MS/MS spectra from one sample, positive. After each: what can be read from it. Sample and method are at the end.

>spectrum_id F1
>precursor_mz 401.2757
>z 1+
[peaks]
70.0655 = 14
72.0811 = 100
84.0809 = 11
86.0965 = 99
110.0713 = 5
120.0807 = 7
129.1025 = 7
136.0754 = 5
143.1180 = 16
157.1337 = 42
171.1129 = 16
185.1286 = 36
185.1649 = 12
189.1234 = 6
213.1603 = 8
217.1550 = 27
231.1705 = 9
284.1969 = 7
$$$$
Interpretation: Likely formula C19H36N4O5 ([M+H]+, ion C19H37N4O5+). Confidence 0.98. tR 160 s.
Structure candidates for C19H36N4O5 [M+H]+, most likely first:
CCC(C)C(NC(=O)C(C)N)C(=O)NC(C(=O)NC(C(=O)O)C(C)C)C(C)C (0.29)
CC(C)CC(NC(=O)C(C)N)C(=O)NC(C(=O)NC(C(=O)O)C(C)C)C(C)C (in silico) (0.03)
not listed (0.68)

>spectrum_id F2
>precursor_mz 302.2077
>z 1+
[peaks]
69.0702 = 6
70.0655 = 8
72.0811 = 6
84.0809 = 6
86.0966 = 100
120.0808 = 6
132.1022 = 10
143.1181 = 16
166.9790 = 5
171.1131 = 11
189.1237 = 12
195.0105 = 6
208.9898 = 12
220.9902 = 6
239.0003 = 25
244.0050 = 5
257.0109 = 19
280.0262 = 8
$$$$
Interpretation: Likely formula C14H27N3O4 ([M+H]+, ion C14H28N3O4+). Confidence 0.94. tR 156 s.

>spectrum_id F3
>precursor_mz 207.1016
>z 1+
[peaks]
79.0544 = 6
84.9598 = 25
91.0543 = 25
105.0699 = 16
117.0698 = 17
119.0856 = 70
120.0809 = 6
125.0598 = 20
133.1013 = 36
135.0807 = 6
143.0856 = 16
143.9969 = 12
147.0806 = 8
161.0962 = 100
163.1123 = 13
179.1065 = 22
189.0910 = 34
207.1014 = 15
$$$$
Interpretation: Fragment formulas: 189.0910 C12H13O2+, 179.1065 C11H15O2+, 161.0962 C11H13O+, 133.1013 C10H13+, 119.0856 C9H11+, 91.0543 C7H7+. Ion formula C12H15O3+; adduct and structure open. Confidence 1.00. tR 162 s.

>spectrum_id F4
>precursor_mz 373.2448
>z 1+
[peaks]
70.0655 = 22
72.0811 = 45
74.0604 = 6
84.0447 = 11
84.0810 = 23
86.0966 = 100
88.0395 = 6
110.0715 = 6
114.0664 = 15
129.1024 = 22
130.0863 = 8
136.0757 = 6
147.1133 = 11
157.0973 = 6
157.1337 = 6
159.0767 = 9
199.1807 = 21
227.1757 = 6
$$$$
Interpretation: Likely formula C17H32N4O5 ([M+H]+, ion C17H33N4O5+). Confidence 0.92. tR 128 s.

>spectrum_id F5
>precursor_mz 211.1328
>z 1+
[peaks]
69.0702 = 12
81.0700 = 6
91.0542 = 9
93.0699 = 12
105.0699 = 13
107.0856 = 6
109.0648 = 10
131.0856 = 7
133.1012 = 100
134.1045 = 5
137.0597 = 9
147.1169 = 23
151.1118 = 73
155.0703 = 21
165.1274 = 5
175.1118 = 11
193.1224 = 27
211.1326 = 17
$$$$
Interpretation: Fragments: 151.1118 C10H15O+, 133.1012 C10H13+. Neutral formula C12H18O3 ([M+H]+); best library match Jasmonic acid, SMILES CCC=CCC1C(=O)CCC1CC(=O)O. tR 160 s.

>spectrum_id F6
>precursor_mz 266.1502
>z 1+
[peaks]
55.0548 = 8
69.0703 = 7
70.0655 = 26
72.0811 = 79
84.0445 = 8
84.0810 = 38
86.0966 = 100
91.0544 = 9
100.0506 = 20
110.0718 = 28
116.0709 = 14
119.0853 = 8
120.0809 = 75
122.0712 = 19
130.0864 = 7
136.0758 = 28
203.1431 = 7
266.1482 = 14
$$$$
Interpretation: Peaks explained: 120.0809 C8H10N+, 86.0966 C5H12N+, 84.0810 C5H10N+, 72.0811 C4H10N+. Formula C13H19N3O3 ([M+H]+), rings plus double bonds: 6. No structure assigned. tR 148 s.

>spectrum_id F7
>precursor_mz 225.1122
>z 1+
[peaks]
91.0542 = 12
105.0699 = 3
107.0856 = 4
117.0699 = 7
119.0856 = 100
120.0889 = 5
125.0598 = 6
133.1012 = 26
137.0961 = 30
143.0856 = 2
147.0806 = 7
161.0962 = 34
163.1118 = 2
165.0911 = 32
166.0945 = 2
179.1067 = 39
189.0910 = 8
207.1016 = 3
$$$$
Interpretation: Fragment formulas: 179.1067 C11H15O2+, 161.0962 C11H13O+, 119.0856 C9H11+. Likely formula C12H16O4 ([M+H]+, ion C12H17O4+). Confidence 0.72. tR 162 s.

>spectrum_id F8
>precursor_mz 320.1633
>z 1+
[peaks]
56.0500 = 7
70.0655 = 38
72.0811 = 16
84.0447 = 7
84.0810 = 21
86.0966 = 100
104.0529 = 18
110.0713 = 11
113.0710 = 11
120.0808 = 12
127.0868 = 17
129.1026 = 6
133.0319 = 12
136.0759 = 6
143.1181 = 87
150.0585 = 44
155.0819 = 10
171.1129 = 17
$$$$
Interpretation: Main product ions: 150.0585 C5H12NO2S+, 143.1181 C7H15N2O+, 86.0966 C5H12N+. Likely formula C13H25N3O4S ([M+H]+, ion C13H26N3O4S+). Likely class: Carboxylic acids and derivatives. Confidence 0.99. tR 131 s.
Structure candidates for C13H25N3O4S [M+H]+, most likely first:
Gly-Leu-Met, CSCCC(NC(=O)C(CC(C)C)NC(=O)CN)C(=O)O (0.21)
Gly-Ile-Met, CCC(C)C(NC(=O)CN)C(=O)NC(CCSC)C(=O)O (0.04)
not listed (0.75)

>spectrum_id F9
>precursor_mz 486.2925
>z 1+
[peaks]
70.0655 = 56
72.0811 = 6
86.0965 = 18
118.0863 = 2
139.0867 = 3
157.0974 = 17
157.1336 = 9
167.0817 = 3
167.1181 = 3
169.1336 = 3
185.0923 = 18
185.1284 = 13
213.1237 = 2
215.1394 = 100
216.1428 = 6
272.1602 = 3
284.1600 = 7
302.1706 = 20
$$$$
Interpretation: Likely formula C22H39N5O7 ([M+H]+, ion C22H40N5O7+). Confidence 1.00. tR 145 s.
Structure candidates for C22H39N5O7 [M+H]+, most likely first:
CC(C)CC(NC(=O)C(C)N)C(=O)NC(CO)C(=O)N1CCCC1C(=O)NC(C(=O)O)C(C)C (in silico) (0.06)
CC(C)CC(N)C(=O)NC(C)C(=O)NC(CO)C(=O)N1CCCC1C(=O)NC(C(=O)O)C(C)C (in silico) (0.06)
not listed (0.88)

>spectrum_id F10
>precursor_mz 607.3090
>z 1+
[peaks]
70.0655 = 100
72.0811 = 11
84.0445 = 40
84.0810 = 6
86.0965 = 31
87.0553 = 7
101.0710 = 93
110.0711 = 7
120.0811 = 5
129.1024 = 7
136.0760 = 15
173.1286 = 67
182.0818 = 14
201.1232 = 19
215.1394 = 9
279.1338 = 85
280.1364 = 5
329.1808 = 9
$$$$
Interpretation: Assigned ions: 279.1338 C14H19N2O4+, 173.1286 C8H17N2O2+, 101.0710 C4H9N2O+, 70.0655 C4H8N+. Likely formula C28H42N6O9 ([M+H]+, ion C28H43N6O9+). Likely class: Polypeptides. Confidence 0.92. tR 148 s.

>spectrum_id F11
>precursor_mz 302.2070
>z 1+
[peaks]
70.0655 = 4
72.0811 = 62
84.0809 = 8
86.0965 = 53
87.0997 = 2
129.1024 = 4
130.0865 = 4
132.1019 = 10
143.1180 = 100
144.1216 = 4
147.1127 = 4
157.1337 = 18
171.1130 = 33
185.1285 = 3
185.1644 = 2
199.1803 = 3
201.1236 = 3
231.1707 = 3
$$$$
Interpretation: Peaks explained: 143.1180 C7H15N2O+, 72.0811 C4H10N+. Likely formula C14H27N3O4 ([M+H]+, ion C14H28N3O4+). Confidence 0.99. tR 123 s.
Structure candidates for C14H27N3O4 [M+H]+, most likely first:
Ala-Val-Ile, CCC(C)C(NC(=O)C(NC(=O)C(C)N)C(C)C)C(=O)O (0.18)
Ala-Val-Leu, CC(C)CC(NC(=O)C(NC(=O)C(C)N)C(C)C)C(=O)O (0.12)
not listed (0.70)

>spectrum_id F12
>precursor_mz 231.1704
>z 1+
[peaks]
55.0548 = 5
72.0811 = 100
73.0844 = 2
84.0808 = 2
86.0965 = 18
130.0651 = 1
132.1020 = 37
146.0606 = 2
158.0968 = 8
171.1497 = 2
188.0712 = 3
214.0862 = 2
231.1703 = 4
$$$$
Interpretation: Likely formula C11H22N2O3 ([M+H]+, ion C11H23N2O3+). Confidence 1.00. tR 116 s.
Structure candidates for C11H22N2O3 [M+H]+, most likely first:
Valylleucine, CC(C)CC(NC(=O)C(N)C(C)C)C(=O)O (0.18)
ValylIsoleucine, CCC(C)C(NC(=O)C(N)C(C)C)C(=O)O (0.06)
not listed (0.76)

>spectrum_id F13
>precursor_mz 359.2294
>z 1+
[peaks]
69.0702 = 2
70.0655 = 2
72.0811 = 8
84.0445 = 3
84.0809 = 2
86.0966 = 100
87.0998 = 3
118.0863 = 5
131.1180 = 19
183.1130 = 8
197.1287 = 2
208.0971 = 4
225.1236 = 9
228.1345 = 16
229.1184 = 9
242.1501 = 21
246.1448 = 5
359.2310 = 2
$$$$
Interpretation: Likely formula C16H30N4O5 ([M+H]+, ion C16H31N4O5+). Likely class: Carboxylic acids and derivatives. Confidence 0.99. tR 132 s.
Structure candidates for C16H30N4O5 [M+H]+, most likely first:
Ile-Gln-Val, CCC(C)C(N)C(=O)NC(CCC(N)=O)C(=O)NC(C(=O)O)C(C)C (0.19)
Leu-Gln-Val, CC(C)CC(N)C(=O)NC(CCC(N)=O)C(=O)NC(C(=O)O)C(C)C (0.11)
not listed (0.70)

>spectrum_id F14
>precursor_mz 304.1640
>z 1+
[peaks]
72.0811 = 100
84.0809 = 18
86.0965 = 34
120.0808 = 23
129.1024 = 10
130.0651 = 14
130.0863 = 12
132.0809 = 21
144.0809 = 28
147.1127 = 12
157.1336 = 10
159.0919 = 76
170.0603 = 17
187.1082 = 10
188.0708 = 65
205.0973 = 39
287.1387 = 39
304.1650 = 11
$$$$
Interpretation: Formula C16H21N3O3, ion [M+H]+. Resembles Val-trp (CC(C)C(N)C(=O)NC(Cc1c[nH]c2ccccc12)C(=O)O) but not peak for peak; possibly an isomer. tR 137 s.

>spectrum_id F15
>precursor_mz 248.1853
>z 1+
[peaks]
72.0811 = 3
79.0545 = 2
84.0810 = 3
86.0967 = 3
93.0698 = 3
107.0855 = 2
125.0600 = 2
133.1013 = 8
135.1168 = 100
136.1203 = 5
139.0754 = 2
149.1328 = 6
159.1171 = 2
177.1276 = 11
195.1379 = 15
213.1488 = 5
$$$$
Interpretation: Ion formula C12H26NO4+; adduct and structure open. Confidence 0.99. tR 160 s.

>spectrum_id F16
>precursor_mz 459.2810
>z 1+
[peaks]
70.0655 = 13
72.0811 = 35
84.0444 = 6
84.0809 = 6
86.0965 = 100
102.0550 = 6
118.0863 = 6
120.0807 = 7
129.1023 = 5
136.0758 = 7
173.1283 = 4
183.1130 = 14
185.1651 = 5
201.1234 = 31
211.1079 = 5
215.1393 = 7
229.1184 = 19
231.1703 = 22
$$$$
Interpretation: Assigned ions: 231.1703 C11H23N2O3+, 229.1184 C10H17N2O4+, 201.1234 C9H17N2O3+, 183.1130 C9H15N2O2+, 86.0965 C5H12N+, 72.0811 C4H10N+. Ion formula C21H39N4O7+; adduct and structure open. Confidence 1.00. tR 161 s.

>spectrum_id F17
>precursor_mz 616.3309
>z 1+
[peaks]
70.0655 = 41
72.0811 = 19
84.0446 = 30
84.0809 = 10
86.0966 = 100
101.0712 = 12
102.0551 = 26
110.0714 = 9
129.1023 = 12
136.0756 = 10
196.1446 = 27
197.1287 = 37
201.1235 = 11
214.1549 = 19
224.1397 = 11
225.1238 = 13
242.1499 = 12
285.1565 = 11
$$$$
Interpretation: Likely formula C26H45N7O10 ([M+H]+, ion C26H46N7O10+). Confidence 0.97. tR 156 s.

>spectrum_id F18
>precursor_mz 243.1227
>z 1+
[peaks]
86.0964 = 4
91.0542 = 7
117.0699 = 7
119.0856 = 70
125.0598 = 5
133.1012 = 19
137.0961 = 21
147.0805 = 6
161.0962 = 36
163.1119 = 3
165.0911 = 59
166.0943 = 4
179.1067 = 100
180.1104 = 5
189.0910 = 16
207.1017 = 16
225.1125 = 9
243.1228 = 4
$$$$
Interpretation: Likely formula C12H18O5 ([M+H]+, ion C12H19O5+). Confidence 0.89. tR 163 s.

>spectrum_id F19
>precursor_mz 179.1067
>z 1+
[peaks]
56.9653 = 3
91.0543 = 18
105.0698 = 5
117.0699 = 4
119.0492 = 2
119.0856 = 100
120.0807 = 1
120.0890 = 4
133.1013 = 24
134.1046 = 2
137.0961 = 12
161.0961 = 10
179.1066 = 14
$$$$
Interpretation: Level 3: related to the [M+H-H2O]+ ion of 3-hydroxy-4,6-nonadienoic acid, CCC=CC=CC(O)CC(=O)O, with +C2H2 (+26.0157 Da). 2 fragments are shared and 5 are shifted. That gives C11H15O2+. Most simply C2H2 more (two carbons and a double bond), position undetermined. Treat the relationship as a lead only. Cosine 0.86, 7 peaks. Possibly an in-source product of F18. tR 163 s.

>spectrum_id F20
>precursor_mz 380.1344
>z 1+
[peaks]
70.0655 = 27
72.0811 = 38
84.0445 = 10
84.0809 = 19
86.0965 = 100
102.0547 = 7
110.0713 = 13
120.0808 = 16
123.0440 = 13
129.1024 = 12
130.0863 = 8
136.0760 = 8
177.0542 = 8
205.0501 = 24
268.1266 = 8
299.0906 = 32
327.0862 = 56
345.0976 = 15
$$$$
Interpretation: Ion formula C18H22NO8+; adduct and structure open. Confidence 0.97. tR 163 s.

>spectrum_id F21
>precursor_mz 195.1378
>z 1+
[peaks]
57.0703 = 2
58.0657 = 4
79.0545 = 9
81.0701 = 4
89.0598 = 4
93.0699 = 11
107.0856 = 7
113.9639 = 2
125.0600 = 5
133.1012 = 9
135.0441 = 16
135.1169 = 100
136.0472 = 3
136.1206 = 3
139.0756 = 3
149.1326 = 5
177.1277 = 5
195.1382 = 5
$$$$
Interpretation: Fragments: 135.1169 C10H15+, 133.1012 C10H13+, 93.0699 C7H9+, 79.0545 C6H7+. Ion formula C12H19O2+; adduct and structure open. Confidence 1.00. tR 161 s.

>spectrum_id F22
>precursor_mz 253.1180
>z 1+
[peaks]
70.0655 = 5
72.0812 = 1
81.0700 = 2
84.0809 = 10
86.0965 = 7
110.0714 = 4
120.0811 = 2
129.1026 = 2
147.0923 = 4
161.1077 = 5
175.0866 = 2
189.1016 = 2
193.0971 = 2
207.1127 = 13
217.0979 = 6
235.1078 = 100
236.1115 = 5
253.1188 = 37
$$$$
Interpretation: Likely formula C12H16N2O4 ([M+H]+, ion C12H17N2O4+). Confidence 0.95. tR 167 s.
Structure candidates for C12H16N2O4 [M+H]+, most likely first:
3-ethyl-2,5-pyrazinedipropanoic acid, CCc1nc(CCC(=O)O)cnc1CCC(=O)O (0.32)
Cc1nc(CCC(=O)O)c(C)nc1CCC(=O)O (0.13)
OCC1Cc2nc3c(nc2CO1)C(CO)OCC3 (0.05)
not listed (0.50)

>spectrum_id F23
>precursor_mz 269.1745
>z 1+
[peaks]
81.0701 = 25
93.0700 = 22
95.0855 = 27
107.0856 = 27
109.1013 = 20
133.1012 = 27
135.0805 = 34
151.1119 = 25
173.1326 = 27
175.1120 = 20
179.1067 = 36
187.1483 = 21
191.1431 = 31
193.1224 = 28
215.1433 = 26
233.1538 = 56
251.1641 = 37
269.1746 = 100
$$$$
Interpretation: Likely formula C15H24O4 ([M+H]+, ion C15H25O4+). Confidence 0.89. tR 140 s.
Structure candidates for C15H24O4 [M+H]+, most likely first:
Deoxydihydro-artemisinin, CC1CCC2C(C)C(O)OC3OC4(C)CCC1C32O4 (0.10)
CC1CCC2C(C)COC3OC4(C)CCC1C32OO4 (0.03)
not listed (0.87)

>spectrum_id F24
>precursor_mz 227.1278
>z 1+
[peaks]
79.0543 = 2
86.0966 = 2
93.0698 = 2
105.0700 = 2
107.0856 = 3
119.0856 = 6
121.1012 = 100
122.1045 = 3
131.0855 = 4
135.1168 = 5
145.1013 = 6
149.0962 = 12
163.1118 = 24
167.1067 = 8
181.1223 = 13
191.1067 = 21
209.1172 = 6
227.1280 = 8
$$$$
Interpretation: Ion formula C12H19O4+; adduct and structure open. Confidence 1.00. tR 158 s.

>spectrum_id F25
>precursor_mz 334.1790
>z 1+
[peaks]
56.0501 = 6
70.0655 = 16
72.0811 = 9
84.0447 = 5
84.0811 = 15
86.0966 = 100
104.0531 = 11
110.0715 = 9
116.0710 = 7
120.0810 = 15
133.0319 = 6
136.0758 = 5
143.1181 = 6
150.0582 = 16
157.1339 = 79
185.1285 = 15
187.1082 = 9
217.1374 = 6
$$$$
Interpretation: Peaks explained: 157.1339 C8H17N2O+, 150.0582 C5H12NO2S+, 86.0966 C5H12N+, 70.0655 C4H8N+. Likely formula C14H27N3O4S ([M+H]+, ion C14H28N3O4S+). Confidence 0.98. tR 118 s.
Structure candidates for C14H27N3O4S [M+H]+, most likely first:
Ala-Ile-Met, CCC(C)C(NC(=O)C(C)N)C(=O)NC(CCSC)C(=O)O (0.30)
Ala-Leu-Met, CSCCC(NC(=O)C(CC(C)C)NC(=O)C(C)N)C(=O)O (0.08)
not listed (0.62)

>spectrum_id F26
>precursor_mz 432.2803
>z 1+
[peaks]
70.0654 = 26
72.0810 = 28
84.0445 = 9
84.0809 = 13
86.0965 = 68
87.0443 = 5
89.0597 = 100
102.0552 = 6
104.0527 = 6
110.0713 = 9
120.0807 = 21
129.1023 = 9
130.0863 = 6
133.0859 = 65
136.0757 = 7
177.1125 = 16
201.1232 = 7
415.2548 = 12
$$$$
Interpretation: Ion formula C18H42NO10+; adduct and structure open. Likely class: Organooxygen compounds. Confidence 1.00. tR 158 s.

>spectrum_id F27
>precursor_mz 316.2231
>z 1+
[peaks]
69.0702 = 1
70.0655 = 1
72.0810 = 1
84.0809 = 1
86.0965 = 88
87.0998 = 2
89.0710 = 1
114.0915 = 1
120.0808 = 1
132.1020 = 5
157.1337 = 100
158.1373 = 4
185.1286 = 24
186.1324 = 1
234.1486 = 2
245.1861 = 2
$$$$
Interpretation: Assigned ions: 185.1286 C9H17N2O2+, 157.1337 C8H17N2O+, 132.1020 C6H14NO2+, 86.0965 C5H12N+. Likely formula C15H29N3O4 ([M+H]+, ion C15H30N3O4+). Confidence 1.00. tR 157 s.
Structure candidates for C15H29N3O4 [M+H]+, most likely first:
Ala-Ile-Ile, CCC(C)C(NC(=O)C(NC(=O)C(C)N)C(C)CC)C(=O)O (0.08)
Ala-Ile-Leu, CCC(C)C(NC(=O)C(C)N)C(=O)NC(CC(C)C)C(=O)O (0.06)
Ala-Leu-Ile, CCC(C)C(NC(=O)C(CC(C)C)NC(=O)C(C)N)C(=O)O (0.05)
Ala-Leu-Leu, CC(C)CC(NC(=O)C(CC(C)C)NC(=O)C(C)N)C(=O)O (0.03)
not listed (0.78)

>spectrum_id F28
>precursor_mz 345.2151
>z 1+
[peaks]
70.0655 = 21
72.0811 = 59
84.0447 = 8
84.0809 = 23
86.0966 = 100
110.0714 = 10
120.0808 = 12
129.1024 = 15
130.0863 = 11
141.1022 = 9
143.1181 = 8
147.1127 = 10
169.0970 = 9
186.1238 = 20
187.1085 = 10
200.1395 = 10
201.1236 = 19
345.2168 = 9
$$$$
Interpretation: Likely formula C15H28N4O5 ([M+H]+, ion C15H29N4O5+). Confidence 0.92. tR 139 s.

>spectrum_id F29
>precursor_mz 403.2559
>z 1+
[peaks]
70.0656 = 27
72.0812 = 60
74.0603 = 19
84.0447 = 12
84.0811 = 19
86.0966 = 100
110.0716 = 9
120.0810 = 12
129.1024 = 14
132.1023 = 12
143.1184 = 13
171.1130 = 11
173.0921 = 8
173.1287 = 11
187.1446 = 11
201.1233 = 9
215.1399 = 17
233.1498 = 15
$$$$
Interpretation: Likely formula C18H34N4O6 ([M+H]+, ion C18H35N4O6+). Confidence 0.97. tR 125 s.
